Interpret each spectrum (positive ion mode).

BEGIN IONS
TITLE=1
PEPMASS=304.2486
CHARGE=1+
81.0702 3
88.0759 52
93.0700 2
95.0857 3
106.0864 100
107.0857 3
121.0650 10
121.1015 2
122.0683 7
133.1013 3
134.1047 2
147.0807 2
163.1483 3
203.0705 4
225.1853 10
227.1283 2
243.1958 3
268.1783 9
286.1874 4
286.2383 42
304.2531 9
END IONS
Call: C16H34NO4+; most likely C16H33NO4 as [M+H]+. No structure assigned. Estimated probability 0.96. Retention time: 379 s.
Ranked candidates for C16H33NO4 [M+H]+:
- 11% O=C(CCCCCCCCCCCO)N(CCO)CCO (in silico)
- 3% O=C(CCCCCCCCCCCO)OCCNCCO (in silico)
- 86% none of these
Peak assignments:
- 88.0759 = C4H10NO+
- 106.0864 = C4H12NO2+
- 121.0650 = C8H9O+
- 225.1853 = C14H25O2+
- 286.2383 = C16H32NO3+

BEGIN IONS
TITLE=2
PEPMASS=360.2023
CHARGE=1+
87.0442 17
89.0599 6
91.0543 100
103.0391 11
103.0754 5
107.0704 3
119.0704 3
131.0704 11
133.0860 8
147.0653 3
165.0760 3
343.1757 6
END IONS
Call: C17H30NO7+; most likely C17H26O7 as [M+NH4]+. No structure assigned. Class: Benzene and substituted derivatives. Estimated probability 0.99. Retention time: 392 s.
Ranked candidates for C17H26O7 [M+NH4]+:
- 11% O=C(COCCOCCOCCOCCO)OCc1ccccc1
- 8% O=C(O)COCCOCCOCCOCCOCc1ccccc1
- 81% none of these
Peak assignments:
- 87.0442 = C4H7O2+
- 89.0599 = C4H9O2+
- 91.0543 = C7H7+
- 103.0391 = C4H7O3+
- 103.0754 = C5H11O2+
- 131.0704 = C6H11O3+
- 343.1757 = C17H27O7+

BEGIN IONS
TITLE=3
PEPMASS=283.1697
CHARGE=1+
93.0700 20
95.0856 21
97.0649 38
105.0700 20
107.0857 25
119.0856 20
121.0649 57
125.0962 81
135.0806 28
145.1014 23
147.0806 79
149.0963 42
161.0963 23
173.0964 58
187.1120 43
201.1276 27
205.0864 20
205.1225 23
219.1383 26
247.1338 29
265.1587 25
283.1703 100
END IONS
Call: The ion is C19H23O2+. Estimated probability 1.00. Retention time: 392 s.
Peak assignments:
- 93.0700 = C7H9+
- 95.0856 = C7H11+
- 97.0649 = C6H9O+
- 105.0700 = C8H9+
- 107.0857 = C8H11+
- 119.0856 = C9H11+
- 121.0649 = C8H9O+
- 125.0962 = C8H13O+
- 135.0806 = C9H11O+
- 145.1014 = C11H13+
- 147.0806 = C10H11O+
- 149.0963 = C10H13O+
- 161.0963 = C11H13O+
- 173.0964 = C12H13O+
- 187.1120 = C13H15O+
- 201.1276 = C14H17O+
- 205.1225 = C13H17O2+
- 219.1383 = C14H19O2+
- 265.1587 = C19H21O+
- 283.1703 = C19H23O2+ (precursor)

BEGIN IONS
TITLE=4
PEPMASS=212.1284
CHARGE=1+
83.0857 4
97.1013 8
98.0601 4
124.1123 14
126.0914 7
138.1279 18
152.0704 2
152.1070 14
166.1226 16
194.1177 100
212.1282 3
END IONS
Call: C11H18NO3+; most likely C11H17NO3 as [M+H]+. No structure assigned. Estimated probability 0.85. Retention time: 393 s.
Peak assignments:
- 83.0857 = C6H11+
- 97.1013 = C7H13+
- 124.1123 = C8H14N+
- 126.0914 = C7H12NO+
- 138.1279 = C9H16N+
- 152.1070 = C9H14NO+
- 166.1226 = C10H16NO+
- 194.1177 = C11H16NO2+
- 212.1282 = C11H18NO3+ (precursor)

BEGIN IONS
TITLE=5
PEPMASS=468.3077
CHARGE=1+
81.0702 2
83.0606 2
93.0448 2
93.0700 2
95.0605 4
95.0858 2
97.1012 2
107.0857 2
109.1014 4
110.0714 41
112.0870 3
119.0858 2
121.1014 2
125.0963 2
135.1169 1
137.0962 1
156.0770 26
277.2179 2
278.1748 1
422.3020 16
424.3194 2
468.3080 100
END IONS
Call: C24H42N3O6+; most likely C24H41N3O6 as [M+H]+. No structure assigned. Estimated probability 0.92. Retention time: 396 s.
Peak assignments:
- 81.0702 = C6H9+
- 83.0606 = C4H7N2+
- 93.0700 = C7H9+
- 95.0605 = C5H7N2+
- 95.0858 = C7H11+
- 107.0857 = C8H11+
- 109.1014 = C8H13+
- 110.0714 = C5H8N3+
- 112.0870 = C5H10N3+
- 119.0858 = C9H11+
- 125.0963 = C8H13O+
- 156.0770 = C6H10N3O2+
- 422.3020 = C23H40N3O4+
- 468.3080 = C24H42N3O6+ (precursor)

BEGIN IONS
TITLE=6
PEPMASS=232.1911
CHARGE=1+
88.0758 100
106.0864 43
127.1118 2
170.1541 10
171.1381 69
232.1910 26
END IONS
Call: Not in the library, but it fragments like Lauryl diethanolamide (CCCCCCCCCCCC(=O)N(CCO)CCO) offset by -56.0626 = -C4H8. (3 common, 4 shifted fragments) Formula C12H25NO3, [M+H]+. Most simply C4H8 fewer (shorter chain), position undetermined. The scaffold is a hypothesis. Retention time: 397 s.
Peak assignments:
- 88.0758 = C4H10NO+
- 106.0864 = C4H12NO2+
- 127.1118 = C8H15O+
- 170.1541 = C10H20NO+
- 171.1381 = C10H19O2+
- 232.1910 = C12H26NO3+ (precursor)

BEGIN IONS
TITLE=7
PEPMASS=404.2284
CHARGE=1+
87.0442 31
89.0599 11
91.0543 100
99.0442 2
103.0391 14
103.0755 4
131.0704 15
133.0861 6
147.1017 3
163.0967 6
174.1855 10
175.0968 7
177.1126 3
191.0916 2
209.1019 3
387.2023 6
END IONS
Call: C19H34NO8+; most likely C19H30O8 as [M+NH4]+. No structure assigned. Estimated probability 0.79. Retention time: 401 s.
Ranked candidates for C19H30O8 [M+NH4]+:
- 34% O=C(COCCOCCOCCOCCOCCO)OCc1ccccc1
- 28% O=C(O)COCCOCCOCCOCCOCCOCc1ccccc1
- 38% none of these
Peak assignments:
- 87.0442 = C4H7O2+
- 89.0599 = C4H9O2+
- 91.0543 = C7H7+
- 103.0391 = C4H7O3+
- 131.0704 = C6H11O3+
- 163.0967 = C7H15O4+
- 174.1855 = C10H24NO+
- 175.0968 = C8H15O4+
- 387.2023 = C19H31O8+

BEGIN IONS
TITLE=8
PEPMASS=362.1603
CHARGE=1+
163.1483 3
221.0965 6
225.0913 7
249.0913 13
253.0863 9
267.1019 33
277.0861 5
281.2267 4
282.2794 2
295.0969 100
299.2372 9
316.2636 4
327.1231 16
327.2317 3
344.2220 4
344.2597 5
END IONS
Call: C19H24NO6+; most likely C19H20O6 as [M+NH4]+. No structure assigned. Estimated probability 0.97. Retention time: 405 s.
Peak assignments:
- 221.0965 = C16H13O+
- 225.0913 = C15H13O2+
- 249.0913 = C17H13O2+
- 253.0863 = C16H13O3+
- 267.1019 = C17H15O3+
- 277.0861 = C18H13O3+
- 295.0969 = C18H15O4+
- 327.1231 = C19H19O5+

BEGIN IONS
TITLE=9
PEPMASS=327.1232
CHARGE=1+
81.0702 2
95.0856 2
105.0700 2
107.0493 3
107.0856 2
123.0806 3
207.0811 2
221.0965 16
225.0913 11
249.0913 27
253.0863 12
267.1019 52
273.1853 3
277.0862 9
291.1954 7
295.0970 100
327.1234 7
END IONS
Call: The ion is C19H19O5+. Estimated probability 1.00. Retention time: 405 s.
Peak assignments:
- 221.0965 = C16H13O+
- 225.0913 = C15H13O2+
- 249.0913 = C17H13O2+
- 253.0863 = C16H13O3+
- 267.1019 = C17H15O3+
- 277.0862 = C18H13O3+
- 295.0970 = C18H15O4+
- 327.1234 = C19H19O5+ (precursor)

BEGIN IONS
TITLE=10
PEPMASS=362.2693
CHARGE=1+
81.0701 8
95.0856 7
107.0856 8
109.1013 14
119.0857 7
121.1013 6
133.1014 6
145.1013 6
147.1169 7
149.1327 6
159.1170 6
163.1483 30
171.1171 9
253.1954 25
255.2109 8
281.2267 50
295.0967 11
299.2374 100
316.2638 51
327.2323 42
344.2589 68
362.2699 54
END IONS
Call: The ion is C22H36NO3+. Estimated probability 0.99. Retention time: 409 s.
Peak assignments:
- 81.0701 = C6H9+
- 95.0856 = C7H11+
- 107.0856 = C8H11+
- 109.1013 = C8H13+
- 119.0857 = C9H11+
- 121.1013 = C9H13+
- 145.1013 = C11H13+
- 147.1169 = C11H15+
- 149.1327 = C11H17+
- 159.1170 = C12H15+
- 163.1483 = C12H19+
- 171.1171 = C13H15+
- 253.1954 = C19H25+
- 255.2109 = C19H27+
- 281.2267 = C21H29+
- 299.2374 = C21H31O+
- 316.2638 = C21H34NO+
- 327.2323 = C22H31O2+
- 344.2589 = C22H34NO2+
- 362.2699 = C22H36NO3+ (precursor)

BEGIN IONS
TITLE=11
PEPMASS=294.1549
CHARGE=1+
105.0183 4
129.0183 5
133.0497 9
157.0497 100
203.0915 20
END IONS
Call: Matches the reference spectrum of Triethyl citrate. Formula C12H20O7, ion [M+NH4]+, structure CCOC(=O)C(O)(CC(=O)OCC)CC(=O)OCC. Compound class: Carboxylic acids and derivatives. Retention time: 409 s.
Peak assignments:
- 105.0183 = C3H5O4+
- 129.0183 = C5H5O4+
- 133.0497 = C5H9O4+
- 157.0497 = C7H9O4+
- 203.0915 = C9H15O5+

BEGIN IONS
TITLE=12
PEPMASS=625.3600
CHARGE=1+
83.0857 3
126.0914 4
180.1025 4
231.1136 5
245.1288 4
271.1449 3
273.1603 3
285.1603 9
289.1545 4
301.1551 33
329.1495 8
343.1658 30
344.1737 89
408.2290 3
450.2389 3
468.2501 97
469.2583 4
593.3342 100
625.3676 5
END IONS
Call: C34H49N4O7+; most likely C34H48N4O7 as [M+H]+. No structure assigned. Estimated probability 0.97. Retention time: 414 s.
Peak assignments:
- 126.0914 = C7H12NO+
- 180.1025 = C10H14NO2+
- 231.1136 = C13H15N2O2+
- 245.1288 = C14H17N2O2+
- 285.1603 = C17H21N2O2+
- 289.1545 = C16H21N2O3+
- 301.1551 = C17H21N2O3+
- 329.1495 = C18H21N2O4+
- 343.1658 = C19H23N2O4+
- 344.1737 = C19H24N2O4+•
- 468.2501 = C26H34N3O5+
- 593.3342 = C33H45N4O6+
- 625.3676 = C34H49N4O7+ (precursor)

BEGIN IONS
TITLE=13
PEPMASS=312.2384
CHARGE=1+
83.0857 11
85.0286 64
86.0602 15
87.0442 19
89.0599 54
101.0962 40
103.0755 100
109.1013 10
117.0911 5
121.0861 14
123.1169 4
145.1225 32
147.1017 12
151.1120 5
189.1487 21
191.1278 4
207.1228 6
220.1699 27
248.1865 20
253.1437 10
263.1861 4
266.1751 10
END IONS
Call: C14H34NO6+; most likely C14H30O6 as [M+NH4]+. No structure assigned. Estimated probability 0.94. Retention time: 439 s.
Ranked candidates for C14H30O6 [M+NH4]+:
- 18% 1-[2-[2-[2-(2,2-dimethoxyethoxy)ethoxy]ethoxy]ethoxy]butane, CCCCOCCOCCOCCOCC(OC)OC
- 82% none of these
Peak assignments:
- 83.0857 = C6H11+
- 85.0286 = C4H5O2+
- 87.0442 = C4H7O2+
- 89.0599 = C4H9O2+
- 101.0962 = C6H13O+
- 103.0755 = C5H11O2+
- 109.1013 = C8H13+
- 117.0911 = C6H13O2+
- 121.0861 = C5H13O3+
- 123.1169 = C9H15+
- 145.1225 = C8H17O2+
- 147.1017 = C7H15O3+
- 151.1120 = C10H15O+
- 248.1865 = C12H26NO4+
- 263.1861 = C13H27O5+

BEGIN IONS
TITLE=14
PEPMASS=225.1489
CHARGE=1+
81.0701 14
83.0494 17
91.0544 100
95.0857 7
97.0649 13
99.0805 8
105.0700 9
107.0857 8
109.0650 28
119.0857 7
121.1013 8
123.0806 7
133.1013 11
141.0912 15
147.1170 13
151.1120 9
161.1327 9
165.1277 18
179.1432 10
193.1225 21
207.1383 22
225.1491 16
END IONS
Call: Tentative: Methyl jasmonate (C13H20O3, [M+H]+), CCC=CCC1C(=O)CCC1CC(=O)OC, or a close isomer. Retention time: 447 s.
Peak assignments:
- 81.0701 = C6H9+
- 83.0494 = C5H7O+
- 91.0544 = C7H7+
- 95.0857 = C7H11+
- 97.0649 = C6H9O+
- 105.0700 = C8H9+
- 107.0857 = C8H11+
- 109.0650 = C7H9O+
- 119.0857 = C9H11+
- 121.1013 = C9H13+
- 123.0806 = C8H11O+
- 147.1170 = C11H15+
- 151.1120 = C10H15O+
- 161.1327 = C12H17+
- 165.1277 = C11H17O+
- 193.1225 = C12H17O2+
- 207.1383 = C13H19O2+
- 225.1491 = C13H21O3+ (precursor)

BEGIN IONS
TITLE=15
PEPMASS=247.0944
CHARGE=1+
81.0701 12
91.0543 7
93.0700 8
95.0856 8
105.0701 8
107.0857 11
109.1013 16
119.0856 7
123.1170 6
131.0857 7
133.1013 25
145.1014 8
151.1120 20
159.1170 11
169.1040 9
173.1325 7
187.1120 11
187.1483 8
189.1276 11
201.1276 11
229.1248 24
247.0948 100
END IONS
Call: The ion is C12H16NaO4+. Another ion of the same compound would help confirm this. Estimated probability 0.98. Retention time: 449 s.
Peak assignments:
- 81.0701 = C6H9+
- 91.0543 = C7H7+
- 93.0700 = C7H9+
- 95.0856 = C7H11+
- 105.0701 = C8H9+
- 107.0857 = C8H11+
- 109.1013 = C8H13+
- 119.0856 = C9H11+
- 123.1170 = C9H15+
- 131.0857 = C10H11+
- 145.1014 = C11H13+
- 151.1120 = C10H15O+
- 247.0948 = C12H16NaO4+ (precursor)

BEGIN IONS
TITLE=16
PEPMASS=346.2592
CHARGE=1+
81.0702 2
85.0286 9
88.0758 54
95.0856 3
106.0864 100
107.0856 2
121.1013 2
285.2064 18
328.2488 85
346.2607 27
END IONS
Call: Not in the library, but it fragments like Lauryl diethanolamide (CCCCCCCCCCCC(=O)N(CCO)CCO) offset by +58.0055 = +C2H2O2. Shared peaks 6, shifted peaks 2. Likely C18H35NO5, observed as [M+H]+. The formula is firmer than the structure. Retention time: 457 s.
Peak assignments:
- 81.0702 = C6H9+
- 88.0758 = C4H10NO+
- 95.0856 = C7H11+
- 106.0864 = C4H12NO2+
- 107.0856 = C8H11+
- 285.2064 = C16H29O4+
- 328.2488 = C18H34NO4+
- 346.2607 = C18H36NO5+ (precursor)

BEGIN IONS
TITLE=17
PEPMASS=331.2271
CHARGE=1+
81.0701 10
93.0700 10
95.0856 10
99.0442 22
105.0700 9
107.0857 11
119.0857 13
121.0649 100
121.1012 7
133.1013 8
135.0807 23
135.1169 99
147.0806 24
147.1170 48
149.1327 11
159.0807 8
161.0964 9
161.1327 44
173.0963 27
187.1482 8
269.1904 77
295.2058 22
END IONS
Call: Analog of Boldenone (CC12C=CC(=O)C=C1CCC1C2CCC2(C)C(O)CCC12); mass difference +44.0262, +C2H4O. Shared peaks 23, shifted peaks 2. So [M+H]+ of C21H30O3. Treat the relationship as a lead only. Retention time: 462 s.
Peak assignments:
- 81.0701 = C6H9+
- 93.0700 = C7H9+
- 95.0856 = C7H11+
- 105.0700 = C8H9+
- 107.0857 = C8H11+
- 119.0857 = C9H11+
- 121.0649 = C8H9O+
- 121.1012 = C9H13+
- 135.0807 = C9H11O+
- 135.1169 = C10H15+
- 147.0806 = C10H11O+
- 147.1170 = C11H15+
- 149.1327 = C11H17+
- 159.0807 = C11H11O+
- 161.0964 = C11H13O+
- 161.1327 = C12H17+
- 173.0963 = C12H13O+
- 269.1904 = C19H25O+
- 295.2058 = C21H27O+

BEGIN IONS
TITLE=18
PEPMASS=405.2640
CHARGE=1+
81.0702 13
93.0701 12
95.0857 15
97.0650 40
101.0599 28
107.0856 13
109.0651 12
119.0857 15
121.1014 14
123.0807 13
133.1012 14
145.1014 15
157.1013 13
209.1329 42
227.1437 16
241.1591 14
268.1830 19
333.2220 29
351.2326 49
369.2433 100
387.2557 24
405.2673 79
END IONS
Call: No annotation. Retention time: 462 s.

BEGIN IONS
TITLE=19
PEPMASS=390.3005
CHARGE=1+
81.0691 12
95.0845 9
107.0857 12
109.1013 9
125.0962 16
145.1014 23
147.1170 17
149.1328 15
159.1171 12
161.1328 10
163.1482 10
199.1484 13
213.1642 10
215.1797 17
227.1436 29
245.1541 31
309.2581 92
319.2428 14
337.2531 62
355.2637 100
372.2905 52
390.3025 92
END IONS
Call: The ion is C24H40NO3+. Class: Steroids and steroid derivatives. Estimated probability 0.98. Retention time: 465 s.
Peak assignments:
- 81.0691 = C6H9+
- 107.0857 = C8H11+
- 109.1013 = C8H13+
- 125.0962 = C8H13O+
- 145.1014 = C11H13+
- 147.1170 = C11H15+
- 149.1328 = C11H17+
- 159.1171 = C12H15+
- 161.1328 = C12H17+
- 163.1482 = C12H19+
- 199.1484 = C15H19+
- 213.1642 = C16H21+
- 215.1797 = C16H23+
- 245.1541 = C16H21O2+
- 309.2581 = C23H33+
- 319.2428 = C24H31+
- 337.2531 = C24H33O+
- 355.2637 = C24H35O2+
- 372.2905 = C24H38NO2+
- 390.3025 = C24H40NO3+ (precursor)

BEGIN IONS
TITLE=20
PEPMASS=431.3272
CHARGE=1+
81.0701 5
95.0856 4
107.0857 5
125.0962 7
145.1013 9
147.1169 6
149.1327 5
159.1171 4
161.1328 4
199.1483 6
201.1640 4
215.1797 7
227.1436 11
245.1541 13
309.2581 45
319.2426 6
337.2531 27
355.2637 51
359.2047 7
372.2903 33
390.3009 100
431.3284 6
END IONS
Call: The ion is C26H43N2O3+. Another ion of the same compound would help confirm this. Estimated probability 0.91. Retention time: 466 s.
Peak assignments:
- 81.0701 = C6H9+
- 95.0856 = C7H11+
- 107.0857 = C8H11+
- 125.0962 = C8H13O+
- 145.1013 = C11H13+
- 147.1169 = C11H15+
- 149.1327 = C11H17+
- 199.1483 = C15H19+
- 215.1797 = C16H23+
- 227.1436 = C16H19O+
- 245.1541 = C16H21O2+
- 309.2581 = C23H33+
- 319.2426 = C24H31+
- 337.2531 = C24H33O+
- 355.2637 = C24H35O2+
- 372.2903 = C24H38NO2+
- 390.3009 = C24H40NO3+
- 431.3284 = C26H43N2O3+ (precursor)

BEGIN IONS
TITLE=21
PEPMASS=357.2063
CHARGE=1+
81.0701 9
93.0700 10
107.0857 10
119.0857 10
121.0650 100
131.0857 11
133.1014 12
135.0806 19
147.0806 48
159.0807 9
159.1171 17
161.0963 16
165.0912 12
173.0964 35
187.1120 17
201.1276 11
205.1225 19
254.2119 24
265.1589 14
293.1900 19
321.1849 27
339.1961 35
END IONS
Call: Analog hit: 17alpha-Ethinylestradiol-3-methylether | C#CC1(O)CCC2C3CCc4cc(OC)ccc4C3CCC21C | [M+H]+ | delta +46.0055 | +CH2O2. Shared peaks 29, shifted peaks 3. Likely C22H28O4, observed as [M+H]+. The formula is firmer than the structure. Retention time: 467 s.
Peak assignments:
- 81.0701 = C6H9+
- 93.0700 = C7H9+
- 107.0857 = C8H11+
- 119.0857 = C9H11+
- 121.0650 = C8H9O+
- 131.0857 = C10H11+
- 135.0806 = C9H11O+
- 147.0806 = C10H11O+
- 159.0807 = C11H11O+
- 159.1171 = C12H15+
- 161.0963 = C11H13O+
- 165.0912 = C10H13O2+
- 173.0964 = C12H13O+
- 187.1120 = C13H15O+
- 205.1225 = C13H17O2+
- 265.1589 = C19H21O+
- 293.1900 = C21H25O+
- 339.1961 = C22H27O3+

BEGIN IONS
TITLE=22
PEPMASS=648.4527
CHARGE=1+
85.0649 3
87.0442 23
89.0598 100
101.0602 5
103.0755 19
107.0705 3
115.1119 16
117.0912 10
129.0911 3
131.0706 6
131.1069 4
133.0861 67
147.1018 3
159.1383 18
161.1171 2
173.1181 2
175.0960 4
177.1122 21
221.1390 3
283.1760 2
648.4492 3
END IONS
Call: C30H66NO13+; most likely C30H62O13 as [M+NH4]+. No structure assigned. Class: Organooxygen compounds. Estimated probability 0.99. Retention time: 467 s.
Peak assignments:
- 87.0442 = C4H7O2+
- 89.0598 = C4H9O2+
- 101.0602 = C5H9O2+
- 103.0755 = C5H11O2+
- 115.1119 = C7H15O+
- 117.0912 = C6H13O2+
- 131.0706 = C6H11O3+
- 159.1383 = C9H19O2+
- 175.0960 = C8H15O4+
- 177.1122 = C8H17O4+
- 648.4492 = C30H66NO13+ (precursor)

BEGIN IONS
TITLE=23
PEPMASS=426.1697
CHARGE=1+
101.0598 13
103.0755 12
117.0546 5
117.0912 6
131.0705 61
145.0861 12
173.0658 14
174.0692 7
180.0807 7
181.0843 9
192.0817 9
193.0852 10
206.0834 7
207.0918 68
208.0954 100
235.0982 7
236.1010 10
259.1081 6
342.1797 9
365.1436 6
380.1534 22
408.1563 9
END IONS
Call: Ion C20H21FN7O3+; neutral C20H20FN7O3, RDBE 14; structure open. Retention time: 468 s.
Peak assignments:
- 101.0598 = C5H9O2+
- 103.0755 = C5H11O2+
- 117.0546 = C5H9O3+
- 117.0912 = C6H13O2+
- 131.0705 = C6H11O3+
- 145.0861 = C7H13O3+
- 180.0807 = C13H10N+
- 206.0834 = C9H9FN5+
- 207.0918 = C14H11N2+
- 235.0982 = C14H11N4+
- 236.1010 = C9H12N6O2+•
- 259.1081 = C14H15N2O3+

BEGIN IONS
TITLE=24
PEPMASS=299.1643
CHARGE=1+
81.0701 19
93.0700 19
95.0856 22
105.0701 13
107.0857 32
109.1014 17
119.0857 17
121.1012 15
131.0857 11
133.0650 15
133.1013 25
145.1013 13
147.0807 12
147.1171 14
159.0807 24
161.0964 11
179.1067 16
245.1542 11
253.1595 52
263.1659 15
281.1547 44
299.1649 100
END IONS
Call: The ion is C19H23O3+. Class: Steroids and steroid derivatives. Estimated probability 1.00. Retention time: 468 s.
Peak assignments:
- 81.0701 = C6H9+
- 93.0700 = C7H9+
- 95.0856 = C7H11+
- 105.0701 = C8H9+
- 107.0857 = C8H11+
- 109.1014 = C8H13+
- 119.0857 = C9H11+
- 121.1012 = C9H13+
- 131.0857 = C10H11+
- 133.0650 = C9H9O+
- 145.1013 = C11H13+
- 147.0807 = C10H11O+
- 147.1171 = C11H15+
- 159.0807 = C11H11O+
- 161.0964 = C11H13O+
- 179.1067 = C11H15O2+
- 245.1542 = C16H21O2+
- 253.1595 = C18H21O+
- 281.1547 = C19H21O2+
- 299.1649 = C19H23O3+ (precursor)

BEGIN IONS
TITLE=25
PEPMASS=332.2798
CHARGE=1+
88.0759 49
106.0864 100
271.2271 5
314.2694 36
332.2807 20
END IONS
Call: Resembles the [M+H]+ spectrum of Lauryl diethanolamide (CCCCCCCCCCCC(=O)N(CCO)CCO, m/z 288.2533); the precursor differs by +C2H4O. (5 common, 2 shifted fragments) Likely C18H37NO4, observed as [M+H]+. The formula is firmer than the structure. Retention time: 469 s.
Peak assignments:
- 88.0759 = C4H10NO+
- 106.0864 = C4H12NO2+
- 271.2271 = C16H31O3+
- 314.2694 = C18H36NO3+
- 332.2807 = C18H38NO4+ (precursor)

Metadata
Source given for the study: environmental samples
Acquired on: Q Exactive
Study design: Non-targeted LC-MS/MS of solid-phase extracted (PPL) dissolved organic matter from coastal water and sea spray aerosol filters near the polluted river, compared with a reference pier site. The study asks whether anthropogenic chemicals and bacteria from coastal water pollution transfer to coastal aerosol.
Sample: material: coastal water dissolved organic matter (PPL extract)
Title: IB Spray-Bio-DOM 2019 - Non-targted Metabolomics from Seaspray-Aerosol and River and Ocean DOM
